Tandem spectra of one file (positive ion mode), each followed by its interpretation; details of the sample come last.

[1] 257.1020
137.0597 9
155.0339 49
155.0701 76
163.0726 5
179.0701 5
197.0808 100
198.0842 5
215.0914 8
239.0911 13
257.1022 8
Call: C12H17O6+; most likely C12H16O6 as [M+H]+. No structure assigned. Eluted at 218 s.
Fragment ions: m/z 257.1022 precursor | m/z 239.0911 C12H15O5+ loss of H2O | m/z 215.0914 C10H15O5+ loss of C2H2O | m/z 197.0808 C10H13O4+ loss of C2H4O2 | m/z 179.0701 C10H11O3+ loss of C2H6O3 | m/z 155.0701 C8H11O3+ | m/z 155.0339 C7H7O4+ | m/z 137.0597 C8H9O2+

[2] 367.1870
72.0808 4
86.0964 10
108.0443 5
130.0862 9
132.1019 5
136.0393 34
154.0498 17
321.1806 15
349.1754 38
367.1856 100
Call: C18H27N2O6+; most likely C18H26N2O6 as [M+H]+. No structure assigned. Eluted at 183 s.
Fragment ions: m/z 367.1856 precursor | m/z 349.1754 C18H25N2O5+ loss of H2O | m/z 321.1806 C17H25N2O4+ loss of CH2O2 | m/z 154.0498 C7H8NO3+ | m/z 136.0393 C7H6NO2+ | m/z 132.1019 C6H14NO2+ | m/z 130.0862 C6H12NO2+ | m/z 108.0443 C6H6NO+ | m/z 86.0964 C5H12N+ | m/z 72.0808 C4H10N+

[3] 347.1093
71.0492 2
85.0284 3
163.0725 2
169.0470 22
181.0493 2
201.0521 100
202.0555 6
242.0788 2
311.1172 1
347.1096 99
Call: C16H20NaO7+; most likely C16H20O7 as [M+Na]+. No structure assigned. Eluted at 202 s.
Fragment ions: m/z 347.1096 precursor | m/z 201.0521 C10H10NaO3+ | m/z 169.0470 C6H10NaO4+

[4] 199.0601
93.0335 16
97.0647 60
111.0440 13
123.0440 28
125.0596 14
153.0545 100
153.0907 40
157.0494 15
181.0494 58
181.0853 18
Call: Composition C9H11O5+; not identified further. Eluted at 219 s.
Fragment ions: m/z 181.0494 C9H9O4+ loss of H2O | m/z 157.0494 C7H9O4+ loss of C2H2O | m/z 153.0545 C8H9O3+ loss of CH2O2 | m/z 125.0596 C7H9O2+ loss of C2H2O3 | m/z 123.0440 C7H7O2+ loss of C2H4O3 | m/z 111.0440 C6H7O2+ loss of C3H4O3 | m/z 97.0647 C6H9O+ | m/z 93.0335 C6H5O+

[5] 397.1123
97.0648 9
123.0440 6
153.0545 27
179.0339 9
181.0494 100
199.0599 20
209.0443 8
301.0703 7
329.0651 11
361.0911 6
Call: Ion formula probably C18H21O10+. Eluted at 221 s.
Fragment ions: m/z 361.0911 C18H17O8+ loss of 2 H2O | m/z 329.0651 C17H13O7+ loss of CH8O3 | m/z 301.0703 C16H13O6+ loss of C2H8O4 | m/z 209.0443 C10H9O5+ | m/z 199.0599 C9H11O5+ | m/z 181.0494 C9H9O4+ | m/z 179.0339 C9H7O4+ | m/z 153.0545 C8H9O3+ | m/z 123.0440 C7H7O2+ | m/z 97.0648 C6H9O+

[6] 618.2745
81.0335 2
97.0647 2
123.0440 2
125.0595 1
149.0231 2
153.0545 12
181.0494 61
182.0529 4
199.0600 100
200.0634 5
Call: Composition C28H44NO14+; not identified further. Another ion of the same compound would help confirm this. Eluted at 221 s.
Fragment ions: m/z 199.0600 C9H11O5+ | m/z 181.0494 C9H9O4+ | m/z 153.0545 C8H9O3+

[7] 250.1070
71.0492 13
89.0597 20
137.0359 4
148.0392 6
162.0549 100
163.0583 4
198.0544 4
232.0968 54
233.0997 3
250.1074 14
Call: Composition C13H16NO4+; not identified further. Eluted at 170 s.
Fragment ions: m/z 250.1074 precursor | m/z 232.0968 C13H14NO3+ loss of H2O | m/z 162.0549 C9H8NO2+ loss of C4H8O2 | m/z 148.0392 C8H6NO2+ | m/z 89.0597 C4H9O2+ | m/z 71.0492 C4H7O+

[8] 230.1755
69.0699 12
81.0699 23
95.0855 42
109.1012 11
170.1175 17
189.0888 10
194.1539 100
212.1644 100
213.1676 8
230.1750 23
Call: C12H24NO3+; most likely C12H23NO3 as [M+H]+. No structure assigned. Eluted at 205 s.
Fragment ions: m/z 230.1750 precursor | m/z 212.1644 C12H22NO2+ loss of H2O | m/z 194.1539 C12H20NO+ loss of 2 H2O | m/z 170.1175 C9H16NO2+ loss of C3H8O | m/z 109.1012 C8H13+ | m/z 95.0855 C7H11+ | m/z 81.0699 C6H9+ | m/z 69.0699 C5H9+

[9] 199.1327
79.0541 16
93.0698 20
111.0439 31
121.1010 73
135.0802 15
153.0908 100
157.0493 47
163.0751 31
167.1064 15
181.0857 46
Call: C11H19O3+; most likely C11H18O3 as [M+H]+. No structure assigned. Eluted at 202 s.
Fragment ions: m/z 167.1064 C10H15O2+ loss of CH4O | m/z 153.0908 C9H13O2+ loss of C2H6O | m/z 135.0802 C9H11O+ loss of C2H8O2 | m/z 111.0439 C6H7O2+ loss of C5H12O | m/z 93.0698 C7H9+ | m/z 79.0541 C6H7+

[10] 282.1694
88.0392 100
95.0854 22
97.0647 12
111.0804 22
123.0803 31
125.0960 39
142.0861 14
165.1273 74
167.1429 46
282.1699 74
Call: Composition C15H24NO4+; not identified further. Class: Carboxylic acids and derivatives. Eluted at 216 s.
Fragment ions: m/z 282.1699 precursor | m/z 167.1429 C11H19O+ | m/z 165.1273 C11H17O+ | m/z 142.0861 C7H12NO2+ | m/z 125.0960 C8H13O+ | m/z 123.0803 C8H11O+ | m/z 111.0804 C7H11O+ | m/z 97.0647 C6H9O+ | m/z 95.0854 C7H11+ | m/z 88.0392 C3H6NO2+

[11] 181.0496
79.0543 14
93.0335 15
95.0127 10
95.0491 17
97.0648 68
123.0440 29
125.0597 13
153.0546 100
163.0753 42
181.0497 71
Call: Composition C9H9O4+; not identified further. Eluted at 192 s.
Fragment ions: m/z 181.0497 precursor | m/z 153.0546 C8H9O3+ loss of CO | m/z 125.0597 C7H9O2+ loss of C2O2 | m/z 123.0440 C7H7O2+ loss of C2H2O2 | m/z 97.0648 C6H9O+ loss of C3O3 | m/z 95.0491 C6H7O+ loss of C3H2O3 | m/z 95.0127 C5H3O2+ loss of C4H6O2 | m/z 93.0335 C6H5O+ loss of C3H4O3 | m/z 79.0543 C6H7+

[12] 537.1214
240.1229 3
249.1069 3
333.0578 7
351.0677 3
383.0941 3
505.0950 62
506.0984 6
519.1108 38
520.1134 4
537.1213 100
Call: C22H26NaO14+; most likely C22H26O14 as [M+Na]+. No structure assigned. Eluted at 215 s.
Fragment ions: m/z 537.1213 precursor | m/z 519.1108 C22H24NaO13+ loss of H2O | m/z 505.0950 C21H22NaO13+ loss of CH4O | m/z 383.0941 C15H20NaO10+ | m/z 351.0677 C14H16NaO9+ | m/z 333.0578 C14H14NaO8+

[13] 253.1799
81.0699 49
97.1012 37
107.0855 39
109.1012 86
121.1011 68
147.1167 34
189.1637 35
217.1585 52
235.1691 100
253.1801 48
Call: Composition C15H25O3+; not identified further. Eluted at 203 s.
Fragment ions: m/z 253.1801 precursor | m/z 235.1691 C15H23O2+ loss of H2O | m/z 217.1585 C15H21O+ loss of 2 H2O | m/z 189.1637 C14H21+ loss of CH2O2 + H2O | m/z 147.1167 C11H15+ | m/z 109.1012 C8H13+ | m/z 107.0855 C8H11+ | m/z 97.1012 C7H13+ | m/z 81.0699 C6H9+

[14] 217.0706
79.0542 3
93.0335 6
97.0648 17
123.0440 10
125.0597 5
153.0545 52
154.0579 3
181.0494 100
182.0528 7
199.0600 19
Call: C9H13O6+; most likely C9H12O6 as [M+H]+. No structure assigned. Eluted at 191 s.
Fragment ions: m/z 199.0600 C9H11O5+ loss of H2O | m/z 181.0494 C9H9O4+ loss of 2 H2O | m/z 153.0545 C8H9O3+ loss of CH2O2 + H2O | m/z 125.0597 C7H9O2+ loss of C2H4O4 | m/z 123.0440 C7H7O2+ loss of C2H6O4 | m/z 97.0648 C6H9O+ | m/z 93.0335 C6H5O+

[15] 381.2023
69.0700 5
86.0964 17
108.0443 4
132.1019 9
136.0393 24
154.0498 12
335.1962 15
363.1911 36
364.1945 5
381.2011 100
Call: C19H29N2O6+ fits the precursor and fragments; [M+H]+ of C19H28N2O6. Structure not assigned. Eluted at 212 s.
Fragment ions: m/z 381.2011 precursor | m/z 363.1911 C19H27N2O5+ loss of H2O | m/z 335.1962 C18H27N2O4+ loss of CH2O2 | m/z 154.0498 C7H8NO3+ | m/z 136.0393 C7H6NO2+ | m/z 132.1019 C6H14NO2+ | m/z 108.0443 C6H6NO+ | m/z 86.0964 C5H12N+ | m/z 69.0700 C5H9+

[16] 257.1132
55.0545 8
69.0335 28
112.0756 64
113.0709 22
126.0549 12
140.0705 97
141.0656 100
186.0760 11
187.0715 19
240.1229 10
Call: Composition C11H17N2O5+; not identified further. Eluted at 190 s.
Fragment ions: m/z 187.0715 C7H11N2O4+ loss of C4H6O | m/z 186.0760 C8H12NO4+ loss of C3H5NO | m/z 141.0656 C6H9N2O2+ | m/z 140.0705 C7H10NO2+ | m/z 126.0549 C6H8NO2+ | m/z 113.0709 C5H9N2O+ | m/z 112.0756 C6H10NO+ | m/z 69.0335 C4H5O+ | m/z 55.0545 C4H7+

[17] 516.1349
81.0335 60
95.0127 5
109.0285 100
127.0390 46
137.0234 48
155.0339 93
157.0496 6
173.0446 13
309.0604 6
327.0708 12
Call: C21H26NO14+; most likely C21H22O14 as [M+NH4]+. No structure assigned. Eluted at 175 s.
Fragment ions: m/z 327.0708 C14H15O9+ | m/z 309.0604 C14H13O8+ | m/z 173.0446 C7H9O5+ | m/z 157.0496 C7H9O4+ | m/z 155.0339 C7H7O4+ | m/z 137.0234 C7H5O3+ | m/z 127.0390 C6H7O3+ | m/z 109.0285 C6H5O2+ | m/z 95.0127 C5H3O2+ | m/z 81.0335 C5H5O+

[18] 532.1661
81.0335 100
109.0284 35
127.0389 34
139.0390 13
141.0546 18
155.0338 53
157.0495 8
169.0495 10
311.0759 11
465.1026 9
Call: C22H30NO14+; most likely C22H26O14 as [M+NH4]+. No structure assigned. Eluted at 194 s.
Fragment ions: m/z 465.1026 C21H21O12+ loss of CH9NO2 | m/z 311.0759 C14H15O8+ | m/z 169.0495 C8H9O4+ | m/z 157.0495 C7H9O4+ | m/z 155.0338 C7H7O4+ | m/z 141.0546 C7H9O3+ | m/z 139.0390 C7H7O3+ | m/z 127.0389 C6H7O3+ | m/z 109.0284 C6H5O2+ | m/z 81.0335 C5H5O+

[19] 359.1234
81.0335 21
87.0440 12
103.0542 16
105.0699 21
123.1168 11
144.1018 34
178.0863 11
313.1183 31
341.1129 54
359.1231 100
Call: C18H19N2O6+; most likely C18H18N2O6 as [M+H]+. No structure assigned. Eluted at 169 s.
Fragment ions: m/z 359.1231 precursor | m/z 341.1129 C18H17N2O5+ loss of H2O | m/z 313.1183 C17H17N2O4+ loss of CH2O2 | m/z 178.0863 C10H12NO2+ | m/z 105.0699 C8H9+ | m/z 103.0542 C8H7+ | m/z 87.0440 C4H7O2+ | m/z 81.0335 C5H5O+

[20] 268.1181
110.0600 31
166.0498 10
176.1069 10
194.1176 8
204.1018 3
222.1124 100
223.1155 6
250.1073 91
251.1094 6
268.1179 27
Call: C13H18NO5+; most likely C13H17NO5 as [M+H]+. No structure assigned. Eluted at 207 s.
Fragment ions: m/z 268.1179 precursor | m/z 250.1073 C13H16NO4+ loss of H2O | m/z 222.1124 C12H16NO3+ loss of CH2O2 | m/z 194.1176 C11H16NO2+ loss of C2H2O3 | m/z 176.1069 C11H14NO+ loss of C2H4O4 | m/z 166.0498 C8H8NO3+ | m/z 110.0600 C6H8NO+

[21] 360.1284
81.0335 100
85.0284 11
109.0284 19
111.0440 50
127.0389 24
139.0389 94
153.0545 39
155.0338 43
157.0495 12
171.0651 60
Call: C15H22NO9+; most likely C15H18O9 as [M+NH4]+. No structure assigned. Eluted at 180 s.
Fragment ions: m/z 171.0651 C8H11O4+ | m/z 157.0495 C7H9O4+ | m/z 155.0338 C7H7O4+ | m/z 153.0545 C8H9O3+ | m/z 139.0389 C7H7O3+ | m/z 127.0389 C6H7O3+ | m/z 111.0440 C6H7O2+ | m/z 109.0284 C6H5O2+ | m/z 85.0284 C4H5O2+ | m/z 81.0335 C5H5O+

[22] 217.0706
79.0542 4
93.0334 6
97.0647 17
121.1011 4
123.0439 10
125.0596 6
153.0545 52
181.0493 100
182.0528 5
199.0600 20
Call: C9H13O6+; most likely C9H12O6 as [M+H]+. No structure assigned. Eluted at 218 s.
Fragment ions: m/z 199.0600 C9H11O5+ loss of H2O | m/z 181.0493 C9H9O4+ loss of 2 H2O | m/z 153.0545 C8H9O3+ loss of CH2O2 + H2O | m/z 125.0596 C7H9O2+ loss of C2H4O4 | m/z 123.0439 C7H7O2+ loss of C2H6O4 | m/z 97.0647 C6H9O+ | m/z 93.0334 C6H5O+

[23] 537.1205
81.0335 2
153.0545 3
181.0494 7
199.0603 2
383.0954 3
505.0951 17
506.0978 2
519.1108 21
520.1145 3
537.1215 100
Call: C22H26NaO14+; most likely C22H26O14 as [M+Na]+. No structure assigned. Eluted at 194 s.
Fragment ions: m/z 537.1215 precursor | m/z 519.1108 C22H24NaO13+ loss of H2O | m/z 505.0951 C21H22NaO13+ loss of CH4O | m/z 383.0954 C15H20NaO10+ | m/z 199.0603 C9H11O5+ | m/z 181.0494 C9H9O4+ | m/z 153.0545 C8H9O3+ | m/z 81.0335 C5H5O+

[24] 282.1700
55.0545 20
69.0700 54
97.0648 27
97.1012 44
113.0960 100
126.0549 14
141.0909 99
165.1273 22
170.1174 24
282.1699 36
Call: Composition C15H24NO4+; not identified further. Eluted at 188 s.
Fragment ions: m/z 282.1699 precursor | m/z 170.1174 C9H16NO2+ | m/z 165.1273 C11H17O+ | m/z 141.0909 C8H13O2+ | m/z 126.0549 C6H8NO2+ | m/z 113.0960 C7H13O+ | m/z 97.1012 C7H13+ | m/z 97.0648 C6H9O+ | m/z 69.0700 C5H9+ | m/z 55.0545 C4H7+

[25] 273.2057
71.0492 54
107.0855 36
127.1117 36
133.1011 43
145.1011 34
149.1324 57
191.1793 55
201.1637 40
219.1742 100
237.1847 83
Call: C15H29O4+; most likely C15H28O4 as [M+H]+. No structure assigned. Eluted at 201 s.
Fragment ions: m/z 237.1847 C15H25O2+ loss of 2 H2O | m/z 219.1742 C15H23O+ loss of 3 H2O | m/z 201.1637 C15H21+ loss of H8O4 | m/z 191.1793 C14H23+ loss of CH6O4 | m/z 149.1324 C11H17+ | m/z 145.1011 C11H13+ | m/z 133.1011 C10H13+ | m/z 127.1117 C8H15O+ | m/z 107.0855 C8H11+ | m/z 71.0492 C4H7O+

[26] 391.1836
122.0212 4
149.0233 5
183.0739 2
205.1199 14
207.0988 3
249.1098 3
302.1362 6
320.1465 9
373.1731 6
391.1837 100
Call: C18H28N2NaO6+; most likely C18H28N2O6 as [M+Na]+. No structure assigned. Eluted at 184 s.
Fragment ions: m/z 391.1837 precursor | m/z 373.1731 C18H26N2NaO5+ loss of H2O | m/z 320.1465 C15H23NNaO5+ loss of C3H5NO | m/z 302.1362 C15H21NNaO4+ loss of C3H7NO2 | m/z 249.1098 C12H18NaO4+ | m/z 207.0988 C10H16NaO3+ | m/z 205.1199 C11H18NaO2+ | m/z 183.0739 C6H12N2NaO3+ | m/z 149.0233 C8H5O3+ | m/z 122.0212 C4H5NNaO2+

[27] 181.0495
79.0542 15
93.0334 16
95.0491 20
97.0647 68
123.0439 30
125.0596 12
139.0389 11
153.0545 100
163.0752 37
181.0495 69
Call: Composition C9H9O4+; not identified further. Possibly an in-source product of scan 22. Eluted at 217 s.
Fragment ions: m/z 181.0495 precursor | m/z 153.0545 C8H9O3+ loss of CO | m/z 139.0389 C7H7O3+ loss of C2H2O | m/z 125.0596 C7H9O2+ loss of C2O2 | m/z 123.0439 C7H7O2+ loss of C2H2O2 | m/z 97.0647 C6H9O+ loss of C3O3 | m/z 95.0491 C6H7O+ loss of C3H2O3 | m/z 93.0334 C6H5O+ loss of C3H4O3 | m/z 79.0542 C6H7+

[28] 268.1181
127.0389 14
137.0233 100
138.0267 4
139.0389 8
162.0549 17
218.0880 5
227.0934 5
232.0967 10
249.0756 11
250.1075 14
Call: C13H18NO5+; most likely C13H17NO5 as [M+H]+. No structure assigned. Eluted at 169 s.
Fragment ions: m/z 250.1075 C13H16NO4+ loss of H2O | m/z 232.0967 C13H14NO3+ loss of 2 H2O | m/z 162.0549 C9H8NO2+ | m/z 139.0389 C7H7O3+ | m/z 137.0233 C7H5O3+ | m/z 127.0389 C6H7O3+

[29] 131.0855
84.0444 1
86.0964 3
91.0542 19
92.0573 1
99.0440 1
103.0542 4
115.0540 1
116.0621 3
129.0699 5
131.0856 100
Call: The ion is best explained as C10H11+. Eluted at 213 s.
Fragment ions: m/z 131.0856 precursor | m/z 116.0621 C9H8+• | m/z 103.0542 C8H7+ loss of C2H4 | m/z 91.0542 C7H7+ loss of C3H4

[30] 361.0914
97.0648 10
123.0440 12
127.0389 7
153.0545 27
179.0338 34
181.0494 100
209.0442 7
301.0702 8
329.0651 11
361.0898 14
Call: Composition C18H17O8+; not identified further. Eluted at 221 s.
Fragment ions: m/z 361.0898 precursor | m/z 329.0651 C17H13O7+ loss of CH4O | m/z 301.0702 C16H13O6+ loss of C2H4O2 | m/z 209.0442 C10H9O5+ | m/z 181.0494 C9H9O4+ | m/z 179.0338 C9H7O4+ | m/z 153.0545 C8H9O3+ | m/z 127.0389 C6H7O3+ | m/z 123.0440 C7H7O2+ | m/z 97.0648 C6H9O+

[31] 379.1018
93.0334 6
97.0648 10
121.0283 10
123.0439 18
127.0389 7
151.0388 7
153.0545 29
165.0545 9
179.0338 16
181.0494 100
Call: C18H19O9+; most likely C18H18O9 as [M+H]+. No structure assigned. Eluted at 220 s.
Fragment ions: m/z 181.0494 C9H9O4+ | m/z 179.0338 C9H7O4+ | m/z 165.0545 C9H9O3+ | m/z 153.0545 C8H9O3+ | m/z 151.0388 C8H7O3+ | m/z 127.0389 C6H7O3+ | m/z 123.0439 C7H7O2+ | m/z 121.0283 C7H5O2+ | m/z 97.0648 C6H9O+ | m/z 93.0334 C6H5O+

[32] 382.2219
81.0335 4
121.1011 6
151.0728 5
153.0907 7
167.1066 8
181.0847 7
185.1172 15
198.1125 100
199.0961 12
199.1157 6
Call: Composition C20H32NO6+; not identified further. Eluted at 178 s.
Fragment ions: m/z 199.0961 C10H15O4+ | m/z 198.1125 C10H16NO3+ | m/z 185.1172 C10H17O3+ | m/z 167.1066 C10H15O2+ | m/z 153.0907 C9H13O2+ | m/z 81.0335 C5H5O+

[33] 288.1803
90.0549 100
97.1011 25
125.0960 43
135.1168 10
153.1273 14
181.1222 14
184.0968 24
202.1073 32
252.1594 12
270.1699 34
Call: C14H26NO5+; most likely C14H25NO5 as [M+H]+. No structure assigned. Class: Carboxylic acids and derivatives. Eluted at 217 s.
Fragment ions: m/z 270.1699 C14H24NO4+ loss of H2O | m/z 252.1594 C14H22NO3+ loss of 2 H2O | m/z 202.1073 C9H16NO4+ loss of C5H10O | m/z 184.0968 C9H14NO3+ | m/z 181.1222 C11H17O2+ | m/z 153.1273 C10H17O+ | m/z 135.1168 C10H15+ | m/z 125.0960 C8H13O+ | m/z 97.1011 C7H13+ | m/z 90.0549 C3H8NO2+

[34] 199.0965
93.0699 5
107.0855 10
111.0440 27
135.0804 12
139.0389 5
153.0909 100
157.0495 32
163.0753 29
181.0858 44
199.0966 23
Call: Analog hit: Sebacic acid | O=C(O)CCCCCCCCC(=O)O | [M+H-H2O]+ | delta +13.9793 | +O -H2. Ion formula C10H15O4+. The scaffold is a hypothesis. Eluted at 188 s.
Fragment ions: m/z 199.0966 precursor | m/z 181.0858 C10H13O3+ loss of H2O | m/z 163.0753 C10H11O2+ loss of 2 H2O | m/z 153.0909 C9H13O2+ loss of CH2O2 | m/z 135.0804 C9H11O+ loss of CH2O2 + H2O | m/z 111.0440 C6H7O2+ loss of C4H8O2 | m/z 107.0855 C8H11+ loss of C2H4O4 | m/z 93.0699 C7H9+

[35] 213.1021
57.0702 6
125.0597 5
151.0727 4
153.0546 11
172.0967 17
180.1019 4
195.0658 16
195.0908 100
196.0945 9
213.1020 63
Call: C13H13N2O+; most likely C13H12N2O as [M+H]+. No structure assigned. Eluted at 174 s.
Candidates for C13H12N2O [M+H]+, with the chance of each: Cordysinin C, CC(O)c1nccc2c1[nH]c1ccccc12 (16%) | 2-(9H-beta-Carbolin-1-yl)ethanol, OCCc1nccc2c1[nH]c1ccccc12 (10%) | not listed (74%)
Fragment ions: m/z 213.1020 precursor | m/z 195.0908 C13H11N2+ loss of H2O

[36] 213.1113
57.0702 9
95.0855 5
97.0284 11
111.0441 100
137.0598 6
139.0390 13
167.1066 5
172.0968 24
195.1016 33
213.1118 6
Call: C11H17O4+; most likely C11H16O4 as [M+H]+. No structure assigned. Eluted at 210 s.
Fragment ions: m/z 213.1118 precursor | m/z 195.1016 C11H15O3+ loss of H2O | m/z 167.1066 C10H15O2+ loss of CH2O2 | m/z 139.0390 C7H7O3+ loss of C4H10O | m/z 137.0598 C8H9O2+ loss of C3H8O2 | m/z 111.0441 C6H7O2+ | m/z 97.0284 C5H5O2+ | m/z 95.0855 C7H11+ | m/z 57.0702 C4H9+

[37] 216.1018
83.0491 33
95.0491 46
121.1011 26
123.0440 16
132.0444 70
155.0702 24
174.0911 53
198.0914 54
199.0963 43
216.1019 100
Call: Composition C13H14NO2+; not identified further. Eluted at 178 s.
Fragment ions: m/z 216.1019 precursor | m/z 198.0914 C13H12NO+ loss of H2O | m/z 174.0911 C11H12NO+ loss of C2H2O | m/z 132.0444 C8H6NO+ loss of C5H8O | m/z 123.0440 C7H7O2+ loss of C6H7N | m/z 95.0491 C6H7O+ | m/z 83.0491 C5H7O+

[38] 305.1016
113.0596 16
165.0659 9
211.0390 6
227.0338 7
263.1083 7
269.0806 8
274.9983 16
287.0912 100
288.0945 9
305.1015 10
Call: C16H17O6+; most likely C16H16O6 as [M+H]+. No structure assigned. Eluted at 218 s.
Fragment ions: m/z 305.1015 precursor | m/z 287.0912 C16H15O5+ loss of H2O | m/z 269.0806 C16H13O4+ loss of 2 H2O | m/z 227.0338 C13H7O4+ loss of C3H10O2 | m/z 211.0390 C13H7O3+ loss of C3H10O3 | m/z 113.0596 C6H9O2+

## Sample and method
Organism or sample type: Alternaria
Instrument: Q Exactive
This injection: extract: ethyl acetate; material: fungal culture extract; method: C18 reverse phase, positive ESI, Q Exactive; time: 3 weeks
Dataset: Chemical and Genetic Fungal Diversity
Tags: LCMS, ALTERNARIA
